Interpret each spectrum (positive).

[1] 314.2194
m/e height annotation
86.0970 0.399 C5H12N+
99.0927 0.872 C5H11N2+
100.0756 0.196 C5H10NO+
102.0570 0.199
128.1068 0.670 C7H14NO+
141.1122 0.286 C6H13N4+
195.1504 0.179 C11H19N2O+
215.1413 0.185
254.1849 0.287 C13H24N3O2+ (loss of CH4N2O)
296.2096 1.000 C14H26N5O2+ (loss of H2O)
Annotation: Ion C14H28N5O3+, likely [M+H]+ of C14H27N5O3; structure open. It comes off at 128 s.
Structure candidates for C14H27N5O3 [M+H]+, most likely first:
  Acetyl-leucyl-argininal, CC(=O)NC(CC(C)C)C(=O)NC(C=O)CCCNC(=N)N (44%)
  CC(=O)NC(CC(C)C)C(=O)NC1CCCN(C(=N)N)C1O (in silico) (4%)
  other (52%)

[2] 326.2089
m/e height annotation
86.0965 0.143 C5H12N+
98.0614 0.093 C5H8NO+
116.0704 0.382 C5H10NO2+
181.1013 0.126 C14H13+
183.1500 1.000 C10H19N2O+
184.1546 0.109
213.1234 0.312 C10H17N2O3+
229.1562 0.665 C11H21N2O3+ (loss of C5H7NO)
230.1581 0.119
326.2101 0.128 C16H28N3O4+ (precursor)
Annotation: Ion C16H28N3O4+, likely [M+H]+ of C16H27N3O4; structure open. It comes off at 129 s.
Structure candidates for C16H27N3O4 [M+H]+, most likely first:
  Pro-Pro-Ile, CCC(C)C(NC(=O)C1CCCN1C(=O)C1CCCN1)C(=O)O (8%)
  Pro-Ile-Pro, CCC(C)C(NC(=O)C1CCCN1)C(=O)N1CCCC1C(=O)O (4%)
  other (88%)

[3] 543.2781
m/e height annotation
115.0868 0.205 C5H11N2O+
198.1247 0.304 C9H16N3O2+
226.1198 0.709 C10H16N3O3+
244.1298 0.205 C10H18N3O4+
258.1093 0.507 C10H16N3O5+
259.0944 0.458
276.1205 0.306
356.1461 0.266
373.1728 1.000
374.1752 0.194
Annotation: Ion C23H39N6O9+, likely [M+H]+ of C23H38N6O9; structure open. It comes off at 140 s.
Structure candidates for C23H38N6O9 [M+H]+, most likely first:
  CCC(C)C(NC(=O)CN)C(=O)N1CCCC1C(=O)NC(CCC(N)=O)C(=O)NC(CCC(=O)O)C(=O)O (in silico) (12%)
  CC(C)CC(NC(=O)CN)C(=O)N1CCCC1C(=O)NC(CCC(N)=O)C(=O)NC(CCC(=O)O)C(=O)O (in silico) (9%)
  other (79%)

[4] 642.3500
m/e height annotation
115.0881 0.149 C5H11N2O+
198.1259 0.252
226.1216 1.000 C15H16NO+
227.1236 0.121
355.1641 0.372
357.1779 0.136
375.1895 0.086
455.2173 0.149
472.2439 0.904
473.2465 0.223
Annotation: Ion C28H48N7O10+, likely [M+H]+ of C28H47N7O10; structure open. Class: Polypeptides. It comes off at 183 s.
Structure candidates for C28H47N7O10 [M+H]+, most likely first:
  CCC(C)C(NC(=O)CN)C(=O)N1CCCC1C(=O)NC(CCC(N)=O)C(=O)NC(CCC(=O)O)C(=O)NC(C(=O)O)C(C)C (in silico) (10%)
  other (90%)

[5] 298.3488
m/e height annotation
102.1281 0.045 C6H16N+
186.2234 0.741 C12H28N+
187.2262 0.102
298.3489 1.000 C20H44N+ (precursor)
Annotation: The ion is C20H44N+. Class: Organonitrogen compounds. It comes off at 382 s.

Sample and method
Source given for the study: environmental samples
Acquired on: maXis
Preparation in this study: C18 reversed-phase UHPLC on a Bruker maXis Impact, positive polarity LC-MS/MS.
Material: bacterial isolate
Setting: cave
Project: Cave Bacteria Metabolic Profiling
Tags: Cave Bacteria
